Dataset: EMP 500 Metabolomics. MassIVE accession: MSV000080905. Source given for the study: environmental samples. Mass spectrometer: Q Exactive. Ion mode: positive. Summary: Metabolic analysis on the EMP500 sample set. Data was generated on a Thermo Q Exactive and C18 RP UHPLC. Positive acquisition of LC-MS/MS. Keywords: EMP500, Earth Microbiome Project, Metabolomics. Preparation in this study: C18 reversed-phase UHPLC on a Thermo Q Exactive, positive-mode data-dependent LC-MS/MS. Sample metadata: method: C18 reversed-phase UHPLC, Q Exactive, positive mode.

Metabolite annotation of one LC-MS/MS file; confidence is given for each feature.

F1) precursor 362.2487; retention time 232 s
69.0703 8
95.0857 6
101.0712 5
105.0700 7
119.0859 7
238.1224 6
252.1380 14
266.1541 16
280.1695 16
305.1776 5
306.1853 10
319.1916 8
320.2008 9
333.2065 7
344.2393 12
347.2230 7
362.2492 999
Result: Composition C25H32NO+; not identified further.
Peak formulas, by exact mass: m/z 69.0703 C5H9+ | m/z 95.0857 C7H11+ | m/z 105.0700 C8H9+ | m/z 119.0859 C9H11+ | m/z 238.1224 C16H16NO+ | m/z 252.1380 C17H18NO+ | m/z 266.1541 C18H20NO+ loss of C7H12 | m/z 280.1695 C19H22NO+ loss of C6H10 | m/z 305.1776 C21H23NO+• | m/z 306.1853 C21H24NO+ loss of C4H8 | m/z 319.1916 C22H25NO+• | m/z 320.2008 C22H26NO+ loss of C3H6 | m/z 344.2393 C25H30N+ loss of H2O | m/z 347.2230 C24H29NO+• | m/z 362.2492 precursor

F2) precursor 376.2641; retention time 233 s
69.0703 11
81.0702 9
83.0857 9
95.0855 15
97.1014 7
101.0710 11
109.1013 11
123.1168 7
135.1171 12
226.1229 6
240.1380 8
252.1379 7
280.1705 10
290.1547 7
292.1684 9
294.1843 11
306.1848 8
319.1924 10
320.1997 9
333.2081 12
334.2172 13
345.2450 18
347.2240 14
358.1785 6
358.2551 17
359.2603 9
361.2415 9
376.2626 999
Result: Formula C26H33NO ([M+H]+), rings plus double bonds: 11. No structure assigned.
Peak formulas, by exact mass: m/z 69.0703 C5H9+ | m/z 81.0702 C6H9+ | m/z 83.0857 C6H11+ | m/z 95.0855 C7H11+ | m/z 97.1014 C7H13+ | m/z 109.1013 C8H13+ | m/z 123.1168 C9H15+ | m/z 135.1171 C10H15+ | m/z 226.1229 C15H16NO+ | m/z 240.1380 C16H18NO+ | m/z 252.1379 C17H18NO+ | m/z 280.1705 C19H22NO+ loss of C7H12 | m/z 290.1547 C20H20NO+ loss of C6H14 | m/z 292.1684 C20H22NO+ loss of C6H12 | m/z 294.1843 C20H24NO+ loss of C6H10 | m/z 306.1848 C21H24NO+ loss of C5H10 | m/z 319.1924 C22H25NO+• | m/z 320.1997 C22H26NO+ loss of C4H8 | m/z 333.2081 C23H27NO+• | m/z 334.2172 C23H28NO+ loss of C3H6 | m/z 345.2450 C25H31N+• | m/z 347.2240 C24H29NO+• | m/z 358.2551 C26H32N+ loss of H2O | m/z 359.2603 C26H33N+• | m/z 361.2415 C25H31NO+• | m/z 376.2626 precursor

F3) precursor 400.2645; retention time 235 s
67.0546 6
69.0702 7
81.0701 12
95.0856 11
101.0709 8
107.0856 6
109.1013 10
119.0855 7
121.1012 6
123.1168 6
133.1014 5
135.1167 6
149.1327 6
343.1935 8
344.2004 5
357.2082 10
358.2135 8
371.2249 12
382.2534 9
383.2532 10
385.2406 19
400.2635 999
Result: Level 4: C28H33NO | [M+H]+.
Peak formulas, by exact mass: m/z 67.0546 C5H7+ | m/z 69.0702 C5H9+ | m/z 81.0701 C6H9+ | m/z 95.0856 C7H11+ | m/z 107.0856 C8H11+ | m/z 109.1013 C8H13+ | m/z 119.0855 C9H11+ | m/z 121.1012 C9H13+ | m/z 123.1168 C9H15+ | m/z 133.1014 C10H13+ | m/z 135.1167 C10H15+ | m/z 149.1327 C11H17+ | m/z 343.1935 C24H25NO+• | m/z 344.2004 C24H26NO+ loss of C4H8 | m/z 357.2082 C25H27NO+• | m/z 371.2249 C26H29NO+• | m/z 382.2534 C28H32N+ loss of H2O | m/z 385.2406 C27H31NO+• | m/z 400.2635 precursor

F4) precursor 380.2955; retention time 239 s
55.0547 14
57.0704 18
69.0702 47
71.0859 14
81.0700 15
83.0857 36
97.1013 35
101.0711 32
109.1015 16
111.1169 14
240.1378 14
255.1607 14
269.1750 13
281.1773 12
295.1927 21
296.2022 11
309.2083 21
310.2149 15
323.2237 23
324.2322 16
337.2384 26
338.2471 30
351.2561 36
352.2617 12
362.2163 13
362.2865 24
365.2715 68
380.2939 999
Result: Best formula C26H37NO as [M+H]+; not identified further.
Peak formulas, by exact mass: m/z 55.0547 C4H7+ | m/z 57.0704 C4H9+ | m/z 69.0702 C5H9+ | m/z 71.0859 C5H11+ | m/z 81.0700 C6H9+ | m/z 83.0857 C6H11+ | m/z 97.1013 C7H13+ | m/z 109.1015 C8H13+ | m/z 111.1169 C8H15+ | m/z 240.1378 C16H18NO+ | m/z 255.1607 C17H21NO+• | m/z 281.1773 C19H23NO+• | m/z 295.1927 C20H25NO+• | m/z 296.2022 C20H26NO+ loss of C6H12 | m/z 309.2083 C21H27NO+• | m/z 310.2149 C21H28NO+ loss of C5H10 | m/z 323.2237 C22H29NO+• | m/z 324.2322 C22H30NO+ loss of C4H8 | m/z 337.2384 C23H31NO+• | m/z 338.2471 C23H32NO+ loss of C3H6 | m/z 351.2561 C24H33NO+• | m/z 362.2865 C26H36N+ loss of H2O | m/z 365.2715 C25H35NO+• | m/z 380.2939 precursor

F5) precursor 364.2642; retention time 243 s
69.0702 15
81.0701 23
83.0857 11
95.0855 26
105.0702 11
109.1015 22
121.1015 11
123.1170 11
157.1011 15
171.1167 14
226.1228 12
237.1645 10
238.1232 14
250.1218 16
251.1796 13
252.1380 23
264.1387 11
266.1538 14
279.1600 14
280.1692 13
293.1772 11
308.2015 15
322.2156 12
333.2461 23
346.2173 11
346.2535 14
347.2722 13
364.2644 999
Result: Ion formula probably C25H34NO+.
Peak formulas, by exact mass: m/z 69.0702 C5H9+ | m/z 81.0701 C6H9+ | m/z 83.0857 C6H11+ | m/z 95.0855 C7H11+ | m/z 105.0702 C8H9+ | m/z 109.1015 C8H13+ | m/z 121.1015 C9H13+ | m/z 123.1170 C9H15+ | m/z 157.1011 C12H13+ | m/z 171.1167 C13H15+ | m/z 226.1228 C15H16NO+ | m/z 237.1645 C18H21+ | m/z 238.1232 C16H16NO+ | m/z 250.1218 C17H16NO+ | m/z 251.1796 C19H23+ | m/z 252.1380 C17H18NO+ | m/z 264.1387 C18H18NO+ | m/z 266.1538 C18H20NO+ loss of C7H14 | m/z 280.1692 C19H22NO+ loss of C6H12 | m/z 293.1772 C20H23NO+• | m/z 308.2015 C21H26NO+ loss of C4H8 | m/z 322.2156 C22H28NO+ loss of C3H6 | m/z 333.2461 C24H31N+• | m/z 346.2535 C25H32N+ loss of H2O | m/z 364.2644 precursor

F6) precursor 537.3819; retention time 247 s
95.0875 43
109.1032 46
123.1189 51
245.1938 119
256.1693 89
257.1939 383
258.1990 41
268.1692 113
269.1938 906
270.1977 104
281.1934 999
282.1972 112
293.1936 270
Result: Not annotated.

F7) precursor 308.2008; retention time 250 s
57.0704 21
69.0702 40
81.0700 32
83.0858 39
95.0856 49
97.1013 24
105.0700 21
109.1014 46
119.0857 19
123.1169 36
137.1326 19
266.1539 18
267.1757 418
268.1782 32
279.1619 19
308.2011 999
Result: Composition C21H26NO+; not identified further.
Peak formulas, by exact mass: m/z 57.0704 C4H9+ | m/z 69.0702 C5H9+ | m/z 81.0700 C6H9+ | m/z 83.0858 C6H11+ | m/z 95.0856 C7H11+ | m/z 97.1013 C7H13+ | m/z 105.0700 C8H9+ | m/z 109.1014 C8H13+ | m/z 119.0857 C9H11+ | m/z 123.1169 C9H15+ | m/z 137.1326 C10H17+ | m/z 266.1539 C18H20NO+ loss of C3H6 | m/z 267.1757 C19H23O+ loss of C2H3N | m/z 308.2011 precursor

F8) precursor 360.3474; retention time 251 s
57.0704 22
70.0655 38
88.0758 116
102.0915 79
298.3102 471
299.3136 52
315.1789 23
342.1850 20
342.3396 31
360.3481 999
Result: Likely formula C21H45NO3 ([M+H]+, ion C21H46NO3+). Likely class: Organonitrogen compounds.
Peak formulas, by exact mass: m/z 57.0704 C4H9+ | m/z 70.0655 C4H8N+ | m/z 88.0758 C4H10NO+ | m/z 102.0915 C5H12NO+ | m/z 298.3102 C19H40NO+ loss of C2H6O2 | m/z 360.3481 precursor
Structure candidates for C21H45NO3 [M+H]+, most likely first: CCCCCCCCCCCCCCCN(CCO)CCOCCO (in silico) (0.22) | not listed (0.78)

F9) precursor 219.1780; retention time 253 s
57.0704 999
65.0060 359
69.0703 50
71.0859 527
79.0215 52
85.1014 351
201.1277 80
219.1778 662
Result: Likely formula C12H26OS ([M+H]+, ion C12H27OS+).
Peak formulas, by exact mass: m/z 57.0704 C4H9+ | m/z 65.0060 CH5OS+ | m/z 69.0703 C5H9+ | m/z 71.0859 C5H11+ | m/z 79.0215 C2H7OS+ | m/z 85.1014 C6H13+ | m/z 219.1778 precursor

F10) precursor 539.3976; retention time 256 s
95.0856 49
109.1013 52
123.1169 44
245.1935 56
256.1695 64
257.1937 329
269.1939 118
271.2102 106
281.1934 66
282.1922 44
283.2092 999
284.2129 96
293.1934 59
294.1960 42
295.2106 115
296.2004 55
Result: Unassigned.

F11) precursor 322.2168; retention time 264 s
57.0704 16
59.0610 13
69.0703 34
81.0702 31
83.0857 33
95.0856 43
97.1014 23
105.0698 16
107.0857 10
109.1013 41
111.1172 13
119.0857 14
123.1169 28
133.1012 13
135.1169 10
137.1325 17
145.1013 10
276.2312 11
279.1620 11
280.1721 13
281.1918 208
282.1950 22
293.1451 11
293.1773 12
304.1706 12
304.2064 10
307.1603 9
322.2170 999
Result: Ion formula probably C22H28NO+.
Peak formulas, by exact mass: m/z 57.0704 C4H9+ | m/z 69.0703 C5H9+ | m/z 81.0702 C6H9+ | m/z 83.0857 C6H11+ | m/z 95.0856 C7H11+ | m/z 97.1014 C7H13+ | m/z 105.0698 C8H9+ | m/z 107.0857 C8H11+ | m/z 109.1013 C8H13+ | m/z 111.1172 C8H15+ | m/z 119.0857 C9H11+ | m/z 123.1169 C9H15+ | m/z 133.1012 C10H13+ | m/z 135.1169 C10H15+ | m/z 137.1325 C10H17+ | m/z 145.1013 C11H13+ | m/z 281.1918 C20H25O+ loss of C2H3N | m/z 304.2064 C22H26N+ loss of H2O | m/z 322.2170 precursor

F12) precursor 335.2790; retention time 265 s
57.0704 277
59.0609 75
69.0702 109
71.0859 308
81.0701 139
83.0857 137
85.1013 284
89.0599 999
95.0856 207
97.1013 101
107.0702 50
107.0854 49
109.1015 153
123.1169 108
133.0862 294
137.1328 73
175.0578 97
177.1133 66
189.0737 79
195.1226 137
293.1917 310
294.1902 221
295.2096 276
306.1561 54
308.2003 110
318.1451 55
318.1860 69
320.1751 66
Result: Likely formula C18H38O5 ([M+H]+, ion C18H39O5+). Likely class: Organooxygen compounds.
Peak formulas, by exact mass: m/z 57.0704 C4H9+ | m/z 69.0702 C5H9+ | m/z 71.0859 C5H11+ | m/z 81.0701 C6H9+ | m/z 83.0857 C6H11+ | m/z 85.1013 C6H13+ | m/z 95.0856 C7H11+ | m/z 97.1013 C7H13+ | m/z 107.0702 C4H11O3+ | m/z 107.0854 C8H11+ | m/z 109.1015 C8H13+ | m/z 123.1169 C9H15+ | m/z 137.1328 C10H17+ | m/z 195.1226 C8H19O5+
Structure candidates for C18H38O5 [M+H]+, most likely first: 2-[2-[2-(2-decoxyethoxy)ethoxy]ethoxy]ethanol, CCCCCCCCCCOCCOCCOCCOCCO (0.41) | not listed (0.59)

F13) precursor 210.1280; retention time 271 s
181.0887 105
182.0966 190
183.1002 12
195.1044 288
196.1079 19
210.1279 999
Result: Likely formula C15H15N ([M+H]+, ion C15H16N+). Likely class: Indoles and derivatives.
Peak formulas, by exact mass: m/z 181.0887 C13H11N+• | m/z 182.0966 C13H12N+ loss of C2H4 | m/z 195.1044 C14H13N+• | m/z 210.1279 precursor

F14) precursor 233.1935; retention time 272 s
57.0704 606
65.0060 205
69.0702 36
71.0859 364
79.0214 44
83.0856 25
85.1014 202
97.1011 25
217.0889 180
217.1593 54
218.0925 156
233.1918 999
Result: Likely formula C13H28OS ([M+H]+, ion C13H29OS+).
Peak formulas, by exact mass: m/z 57.0704 C4H9+ | m/z 65.0060 CH5OS+ | m/z 69.0702 C5H9+ | m/z 71.0859 C5H11+ | m/z 79.0214 C2H7OS+ | m/z 83.0856 C6H11+ | m/z 85.1014 C6H13+ | m/z 97.1011 C7H13+ | m/z 233.1918 precursor
Structure candidates for C13H28OS [M+H]+, most likely first: 1-methylsulfinyldodecane, CCCCCCCCCCCCS(C)=O (0.47) | not listed (0.53)

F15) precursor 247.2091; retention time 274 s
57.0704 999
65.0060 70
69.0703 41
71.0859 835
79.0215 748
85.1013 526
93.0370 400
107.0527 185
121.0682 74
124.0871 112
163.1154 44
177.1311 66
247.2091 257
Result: Likely formula C14H30OS ([M+H]+, ion C14H31OS+).
Peak formulas, by exact mass: m/z 57.0704 C4H9+ | m/z 65.0060 CH5OS+ | m/z 69.0703 C5H9+ | m/z 71.0859 C5H11+ | m/z 79.0215 C2H7OS+ | m/z 85.1013 C6H13+ | m/z 93.0370 C3H9OS+ | m/z 107.0527 C4H11OS+ | m/z 121.0682 C5H13OS+ | m/z 163.1154 C8H19OS+ loss of C6H12 | m/z 177.1311 C9H21OS+ loss of C5H10 | m/z 247.2091 precursor
Structure candidates for C14H30OS [M+H]+, most likely first: 1-ethylsulfinyldodecane, CCCCCCCCCCCCS(=O)CC (0.47) | not listed (0.53)

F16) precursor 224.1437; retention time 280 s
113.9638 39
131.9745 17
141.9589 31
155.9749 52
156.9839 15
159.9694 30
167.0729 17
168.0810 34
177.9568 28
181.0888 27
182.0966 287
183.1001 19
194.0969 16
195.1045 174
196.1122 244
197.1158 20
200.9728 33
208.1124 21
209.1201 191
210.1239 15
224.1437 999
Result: Likely formula C16H17N ([M+H]+, ion C16H18N+).
Peak formulas, by exact mass: m/z 168.0810 C12H10N+ loss of C4H8 | m/z 182.0966 C13H12N+ loss of C3H6 | m/z 194.0969 C14H12N+ loss of C2H6 | m/z 195.1045 C14H13N+• | m/z 196.1122 C14H14N+ loss of C2H4 | m/z 208.1124 C15H14N+ loss of CH4 | m/z 209.1201 C15H15N+• | m/z 224.1437 precursor

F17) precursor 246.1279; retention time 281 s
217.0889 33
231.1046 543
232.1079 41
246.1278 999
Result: Likely formula C18H15N ([M+H]+, ion C18H16N+).
Peak formulas, by exact mass: m/z 231.1046 C17H13N+• | m/z 246.1278 precursor
Structure candidates for C18H15N [M+H]+, most likely first: 6,11-dimethyl-5H-benzo[b]carbazole, Cc1c2ccccc2c(C)c2c1[nH]c1ccccc12 (0.12) | 5,6-dimethylbenzo[b]carbazole, Cc1c2ccccc2cc2c3ccccc3n(C)c12 (0.04) | 5-ethyl-11H-benzo[a]carbazole, CCc1cc2c3ccccc3[nH]c2c2ccccc12 (0.04) | not listed (0.80)

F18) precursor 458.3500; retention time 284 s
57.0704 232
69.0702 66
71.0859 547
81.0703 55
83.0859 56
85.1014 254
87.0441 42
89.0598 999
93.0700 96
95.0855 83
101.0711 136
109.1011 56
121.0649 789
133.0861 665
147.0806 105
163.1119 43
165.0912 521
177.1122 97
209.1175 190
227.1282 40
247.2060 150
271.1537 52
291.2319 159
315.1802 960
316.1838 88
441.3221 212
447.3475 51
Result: Unknown.

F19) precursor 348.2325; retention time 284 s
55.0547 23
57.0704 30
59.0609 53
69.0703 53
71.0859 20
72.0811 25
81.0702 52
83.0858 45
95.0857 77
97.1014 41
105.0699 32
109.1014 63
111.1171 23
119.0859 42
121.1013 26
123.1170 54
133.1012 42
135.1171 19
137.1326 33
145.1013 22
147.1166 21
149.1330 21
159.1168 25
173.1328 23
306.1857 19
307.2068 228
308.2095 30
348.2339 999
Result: Level 4: C24H30NO+.
Peak formulas, by exact mass: m/z 55.0547 C4H7+ | m/z 57.0704 C4H9+ | m/z 69.0703 C5H9+ | m/z 71.0859 C5H11+ | m/z 72.0811 C4H10N+ | m/z 81.0702 C6H9+ | m/z 83.0858 C6H11+ | m/z 95.0857 C7H11+ | m/z 97.1014 C7H13+ | m/z 105.0699 C8H9+ | m/z 109.1014 C8H13+ | m/z 111.1171 C8H15+ | m/z 119.0859 C9H11+ | m/z 121.1013 C9H13+ | m/z 123.1170 C9H15+ | m/z 133.1012 C10H13+ | m/z 135.1171 C10H15+ | m/z 137.1326 C10H17+ | m/z 145.1013 C11H13+ | m/z 147.1166 C11H15+ | m/z 149.1330 C11H17+ | m/z 159.1168 C12H15+ | m/z 173.1328 C13H17+ | m/z 306.1857 C21H24NO+ loss of C3H6 | m/z 307.2068 C22H27O+ loss of C2H3N | m/z 348.2339 precursor

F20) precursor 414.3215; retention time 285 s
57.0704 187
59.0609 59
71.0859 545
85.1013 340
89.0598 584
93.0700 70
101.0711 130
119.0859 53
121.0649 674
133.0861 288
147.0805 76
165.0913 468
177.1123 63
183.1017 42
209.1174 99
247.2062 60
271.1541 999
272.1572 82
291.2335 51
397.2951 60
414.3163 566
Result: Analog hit: MG 18:3 | [M+NH4]+ | delta +44.0262 | +C2H4O. Formula C23H40O5, [M+NH4]+. The scaffold is a hypothesis.
Peak formulas, by exact mass: m/z 57.0704 C4H9+ | m/z 71.0859 C5H11+ | m/z 85.1013 C6H13+ | m/z 93.0700 C7H9+ | m/z 121.0649 C8H9O+ | m/z 147.0805 C10H11O+ | m/z 165.0913 C10H13O2+ | m/z 183.1017 C10H15O3+ | m/z 209.1174 C12H17O3+ | m/z 271.1541 C14H23O5+
